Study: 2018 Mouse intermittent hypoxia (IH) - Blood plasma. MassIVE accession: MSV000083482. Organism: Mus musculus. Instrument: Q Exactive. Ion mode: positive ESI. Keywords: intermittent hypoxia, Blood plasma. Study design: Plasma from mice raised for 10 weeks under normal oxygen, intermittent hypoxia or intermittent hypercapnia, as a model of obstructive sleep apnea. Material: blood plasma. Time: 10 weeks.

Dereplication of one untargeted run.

{"title": 1, "parentMz": 162.1126, "rtSeconds": 16, "chargeState": "1+", "ms2": [[162.1126, 999, "precursor"], [103.0392, 228, "C4H7O3+"], [60.0813, 174, "C3H10N+"], [85.0286, 63, "C4H5O2+"], [102.0915, 58, "C5H12NO+"], [84.9599, 22], [98.0602, 20, "C5H8NO+"], [104.0425, 11], [130.0869, 10, "C6H12NO2+"], [116.0709, 10, "C5H10NO2+"]]}
-> Ion formula C7H16NO3+; adduct and structure open. (p = 1.00)

{"title": 2, "parentMz": 150.0586, "rtSeconds": 19, "chargeState": "1+", "ms2": [[104.0530, 999, "C4H10NS+"], [56.0500, 832, "C3H6N+"], [133.0323, 687, "C5H9O2S+"], [128.0197, 682], [100.0245, 338], [102.0552, 285, "C4H8NO2+"], [61.0111, 280, "C2H5S+"], [128.0236, 175], [105.0035, 160], [119.0181, 157], [82.9451, 120], [150.0588, 109, "precursor"], [146.0302, 105], [110.0127, 100], [87.0264, 94, "C4H7S+"], [118.0352, 90], [110.0090, 84], [74.0603, 74, "C3H8NO+"]]}
-> Methionine, CSCCC(N)C(=O)O; C5H11NO2S, [M+H]+. No standard was run. Class: Carboxylic acids and derivatives. (p = 0.91).
Possible structures for C5H11NO2S [M+H]+ (probability): Methionine, CSCCC(N)C(=O)O, p=0.91; not listed, p=0.09

{"title": 3, "parentMz": 220.1182, "rtSeconds": 33, "chargeState": "1+", "ms2": [[90.0551, 999, "C3H8NO2+"], [90.9767, 327], [202.1082, 317, "C9H16NO4+"], [220.1182, 310, "precursor"], [184.0974, 214, "C9H14NO3+"], [116.0346, 152, "C4H6NO3+"], [124.0761, 118, "C7H10NO+"], [72.0447, 78, "C3H6NO+"], [103.0756, 76, "C5H11O2+"], [85.0650, 71, "C5H9O+"], [142.0868, 66, "C7H12NO2+"], [98.0238, 66, "C4H4NO2+"], [175.0870, 44], [176.1186, 44], [203.1117, 40]]}
-> pantothenic acid, C9H17NO5, [M+H]+, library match (level 2). SMILES CC(C)(CO)C(O)C(=O)NCCC(=O)O. Class: Organic oxygen compounds / Organooxygen compounds.

{"title": 4, "parentMz": 135.1020, "rtSeconds": 37, "chargeState": "1+", "ms2": [[59.0497, 999, "C3H7O+"], [91.0544, 69], [60.0530, 41]]}
-> C6H15O3+; most likely C6H14O3 as [M+H]+. No structure assigned. Class: Organooxygen compounds. (p = 0.97).
Possible structures for C6H14O3 [M+H]+ (probability): Diglyme, COCCOCCOC, p=0.44; poly(propylene glycol) macromolecule, CC(O)COC(C)CO, p=0.04; not listed, p=0.52

{"title": 5, "parentMz": 180.0871, "rtSeconds": 41, "chargeState": "1+", "ms2": [[85.0286, 999, "C4H5O2+"], [127.0394, 495, "C6H7O3+"], [162.1279, 372], [145.0500, 336, "C6H9O4+"], [97.0286, 284, "C5H5O2+"], [56.9653, 253], [84.9599, 231], [111.9686, 185], [122.0968, 167], [69.0339, 161, "C4H5O+"], [148.0762, 136], [136.0761, 120], [99.0444, 107, "C5H7O2+"], [129.9795, 100], [97.9914, 91], [116.0023, 90], [70.9422, 88], [162.0076, 82]]}
-> Ion formula C6H14NO5+; adduct and structure open. (p = 0.93)

{"title": 6, "parentMz": 256.1757, "rtSeconds": 50, "chargeState": "1+", "ms2": [[89.0598, 999, "C4H9O2+"], [239.1492, 595, "C10H23O6+"], [133.0864, 574, "C6H13O3+"], [140.0687, 85], [177.1125, 83, "C8H17O4+"], [240.1529, 68], [232.9284, 61], [151.0968, 58, "C6H15O4+"], [90.0632, 44], [134.0898, 40]]}
-> pentaethylene glycol, OCCOCCOCCOCCOCCO; C10H22O6, [M+NH4]+. No standard was run. Class: Organooxygen compounds. (p = 0.90).
Possible structures for C10H22O6 [M+NH4]+ (probability): pentaethylene glycol, OCCOCCOCCOCCOCCO, p=0.90; not listed, p=0.10

{"title": 7, "parentMz": 114.0917, "rtSeconds": 53, "chargeState": "1+", "ms2": [[114.0917, 999, "precursor"], [97.0650, 190, "C6H9O+"], [69.0703, 109, "C5H9+"], [86.0602, 89, "C4H8NO+"], [72.9375, 81], [71.0295, 56], [73.0651, 47, "C4H9O+"], [79.0545, 43, "C6H7+"], [90.9478, 32], [96.0809, 31, "C6H10N+"], [69.0339, 24, "C4H5O+"], [72.0811, 21, "C4H10N+"], [55.0548, 19, "C4H7+"], [80.0346, 19], [68.0499, 18, "C4H6N+"], [70.0655, 15, "C4H8N+"], [72.0282, 10], [55.0184, 9, "C3H3O+"]]}
-> Ion formula C6H12NO+; adduct and structure open. (p = 1.00)

{"title": 8, "parentMz": 159.1494, "rtSeconds": 58, "chargeState": "1+", "ms2": [[114.0917, 999, "C6H12NO+"], [113.9640, 548], [57.0704, 459, "C4H9+"], [76.0396, 321], [72.9375, 285], [132.0813, 256], [131.9747, 210], [85.0650, 188, "C5H9O+"], [72.0811, 180, "C4H10N+"], [90.9478, 143], [118.0654, 108], [57.0340, 106, "C3H5O+"], [90.9768, 87], [141.9592, 77], [115.0950, 76], [71.0495, 76, "C4H7O+"], [55.9349, 70], [128.9512, 70]]}
-> C8H19N2O+; most likely C8H18N2O as [M+H]+. No structure assigned. (p = 0.95)

{"title": 9, "parentMz": 174.1131, "rtSeconds": 59, "chargeState": "1+", "ms2": [[139.0759, 999, "C8H11O2+"], [157.0862, 643, "C8H13O3+"], [70.0655, 637, "C4H8N+"], [116.0709, 473, "C5H10NO2+"], [93.0701, 434, "C7H9+"], [97.0650, 427, "C6H9O+"], [130.0327, 410], [60.0561, 396], [88.0217, 392], [111.0808, 317, "C7H11O+"], [151.9414, 211], [130.0980, 188], [114.0918, 175, "C6H12NO+"], [104.0530, 166], [158.0926, 160], [79.0545, 154, "C6H7+"], [151.9373, 154], [130.0505, 146, "C5H8NO3+"]]}
-> Ion formula C8H16NO3+; adduct and structure open. (p = 0.99)

{"title": 10, "parentMz": 409.1873, "rtSeconds": 63, "chargeState": "1+", "ms2": [[188.0712, 999, "C11H10NO2+"], [205.0978, 338, "C11H13N2O2+"], [146.0605, 184, "C9H8NO+"], [189.0745, 132]]}
-> Ion formula C22H25N4O4+; adduct and structure open. Class: Indoles and derivatives. (p = 0.99).
Possible structures for C11H12N2O2 [2M+H]+ (probability): Tryptophan, NC(Cc1c[nH]c2ccccc12)C(=O)O, p=0.30; not listed, p=0.70

{"title": 11, "parentMz": 146.0604, "rtSeconds": 65, "chargeState": "1+", "ms2": [[118.0655, 999, "C8H8N+"], [146.0605, 541, "precursor"], [84.0446, 353], [130.0504, 299], [84.0810, 164], [72.0812, 82], [130.0869, 75], [100.1123, 66], [119.0689, 64], [91.0543, 50, "C7H7+"], [100.0758, 50], [128.0197, 43]]}
-> Ion formula C9H8NO+; adduct and structure open. Possibly formed in the source. (p = 0.95)

{"title": 12, "parentMz": 180.0870, "rtSeconds": 65, "chargeState": "1+", "ms2": [[85.0286, 999, "C4H5O2+"], [127.0394, 548, "C6H7O3+"], [111.9687, 493], [129.9794, 266], [135.0556, 245], [97.0286, 233, "C5H5O2+"], [145.0499, 218, "C6H9O4+"], [70.9422, 216], [157.9742, 174], [140.0688, 174], [69.0339, 170, "C4H5O+"], [84.9600, 167], [56.9653, 154], [139.9638, 147], [59.0496, 145, "C3H7O+"], [124.0399, 70], [123.0444, 64], [164.0706, 56]]}
-> Ion formula C6H14NO5+; adduct and structure open. (p = 0.93)

{"title": 13, "parentMz": 96.0445, "rtSeconds": 67, "chargeState": "1+", "ms2": [[96.0445, 999, "precursor"], [68.0499, 971, "C4H6N+"], [69.0451, 76], [79.0545, 70], [69.0339, 60, "C4H5O+"], [56.0500, 42], [55.0548, 40]]}
-> Ion formula C5H6NO+; adduct and structure open. (p = 0.99)

{"title": 14, "parentMz": 342.2126, "rtSeconds": 94, "chargeState": "1+", "ms2": [[103.0392, 999, "C4H7O3+"], [89.0599, 673, "C4H9O2+"], [297.1548, 643, "C12H25O8+"], [133.0863, 322, "C6H13O3+"], [87.0442, 314, "C4H7O2+"], [342.2113, 142, "precursor"], [131.0710, 136, "C6H11O3+"], [112.1000, 127], [300.0249, 115], [140.0685, 110], [177.1127, 109, "C8H17O4+"], [251.1490, 101, "C11H23O6+"], [298.1587, 95], [269.1607, 85, "C11H25O7+"], [172.0132, 81], [175.0969, 78, "C8H15O4+"], [82.9450, 74], [166.9588, 66]]}
-> C14H32NO8+; most likely C14H28O8 as [M+NH4]+. No structure assigned. (p = 0.91).
Possible structures for C14H28O8 [M+NH4]+ (probability): CCOC(=O)COCCOCCOCCOCCOCCO, p=0.18; not listed, p=0.82

{"title": 15, "parentMz": 253.1648, "rtSeconds": 99, "chargeState": "1+", "ms2": [[87.0442, 999, "C4H7O2+"], [89.0599, 337, "C4H9O2+"], [133.0864, 66, "C6H13O3+"], [80.9481, 64], [208.0975, 47]]}
-> C11H25O6+; most likely C11H24O6 as [M+H]+. No structure assigned. Class: Organooxygen compounds. (p = 0.97)

{"title": 16, "parentMz": 410.1054, "rtSeconds": 99, "chargeState": "1+", "ms2": [[130.0504, 999, "C5H8NO3+"], [88.0217, 706, "C3H6NS+"], [191.0492, 414], [172.0607, 260, "C7H10NO4+"], [61.0111, 142, "C2H5S+"], [307.0786, 129, "C11H19N2O4S2+"], [84.0447, 129, "C4H6NO+"], [259.0753, 116, "C10H15N2O4S+"], [136.0254, 106, "C4H10NS2+"], [174.0223, 71, "C6H8NO3S+"], [287.0697, 68, "C11H15N2O5S+"], [335.0733, 55, "C12H19N2O5S2+"], [131.0536, 51], [76.0397, 44, "C2H6NO2+"]]}
-> C14H24N3O7S2+; most likely C14H23N3O7S2 as [M+H]+. No structure assigned. Class: Carboxylic acids and derivatives. (p = 0.99).
Possible structures for C14H23N3O7S2 [M+H]+ (probability): CSCSCC(NC(=O)CCC(NC(C)=O)C(=O)O)C(=O)NCC(=O)O (in silico), p=0.21; CSCSCC(NC(=O)C(CCC(=O)O)NC(C)=O)C(=O)NCC(=O)O, p=0.08; not listed, p=0.71

{"title": 17, "parentMz": 224.0413, "rtSeconds": 103, "chargeState": "1+", "ms2": [[134.0276, 999, "C4H8NO2S+"], [88.0217, 463, "C3H6NS+"], [61.0112, 254, "C2H5S+"], [130.0327, 87, "C5H8NOS+"], [159.9694, 80], [176.0381, 72, "C6H10NO3S+"], [141.9591, 58], [113.9641, 54, "C3NO2S+"], [135.0310, 51]]}
-> C7H14NO3S2+; most likely C7H13NO3S2 as [M+H]+. No structure assigned. Class: Carboxylic acids and derivatives. (p = 0.95).
Possible structures for C7H13NO3S2 [M+H]+ (probability): 2-acetamido-3-(methylsulfanylmethylsulfanyl)propanoic acid, CSCSCC(NC(C)=O)C(=O)O, p=0.41; 2-acetamido-4-(methyldisulfanyl)butanoic acid, CSSCCC(NC(C)=O)C(=O)O, p=0.04; not listed, p=0.55

{"title": 18, "parentMz": 270.1914, "rtSeconds": 105, "chargeState": "1+", "ms2": [[103.0756, 999, "C5H11O2+"], [89.0599, 991, "C4H9O2+"], [59.0497, 810, "C3H7O+"], [253.1648, 782, "C11H25O6+"], [133.0864, 483, "C6H13O3+"], [147.1022, 351, "C7H15O3+"], [177.1130, 200, "C8H17O4+"], [135.0034, 185], [192.9117, 96], [254.1682, 61], [104.9925, 61], [84.9599, 52], [244.2314, 51], [90.0630, 50], [95.0855, 47, "C7H11+"], [80.9480, 46], [222.8525, 45], [72.0096, 42]]}
-> 2,5,8,11,14-Pentaoxahexadecan-16-ol, COCCOCCOCCOCCOCCO; C11H24O6, [M+NH4]+. No standard was run. Class: Organooxygen compounds. (p = 0.92).
Possible structures for C11H24O6 [M+NH4]+ (probability): 2,5,8,11,14-Pentaoxahexadecan-16-ol, COCCOCCOCCOCCOCCO, p=0.92; not listed, p=0.08

{"title": 19, "parentMz": 316.2123, "rtSeconds": 105, "chargeState": "1+", "ms2": [[102.0916, 999, "C5H12NO+"], [316.2122, 435, "precursor"], [123.1172, 209, "C9H15+"], [81.0701, 63, "C6H9+"], [103.0949, 48], [62.0605, 44, "C2H8NO+"], [115.0393, 40, "C5H7O3+"]]}
-> C16H30NO5+; most likely C16H29NO5 as [M+H]+. No structure assigned. Class: Fatty Acyls. (p = 0.91).
Possible structures for C16H29NO5 [M+H]+ (probability): COC(=O)CCC(=O)OCCN1C(C)(C)CC(O)CC1(C)C, p=0.11; CC1(C)CC(OC(=O)CCCC(=O)O)CC(C)(C)N1CCO (in silico), p=0.03; COC(=O)CCC(=O)OC1CC(C)(C)N(CCO)C(C)(C)C1 (in silico), p=0.03; not listed, p=0.83

{"title": 20, "parentMz": 152.1073, "rtSeconds": 106, "chargeState": "1+", "ms2": [[152.1073, 999, "precursor"], [111.0807, 233, "C7H11O+"], [137.0842, 185, "C8H11NO+•"], [93.0701, 125, "C7H9+"], [124.1125, 119, "C8H14N+"], [88.0233, 105], [135.0810, 93, "C9H11O+"], [95.0492, 87, "C6H7O+"], [88.0044, 83], [107.0857, 72, "C8H11+"], [110.0603, 71, "C6H8NO+"], [97.0286, 61], [72.0811, 53, "C4H10N+"], [97.0096, 48], [138.0556, 41], [111.9686, 39], [79.0544, 35, "C6H7+"], [115.9643, 34]]}
-> Ion formula C9H14NO+; adduct and structure open. (p = 0.93)
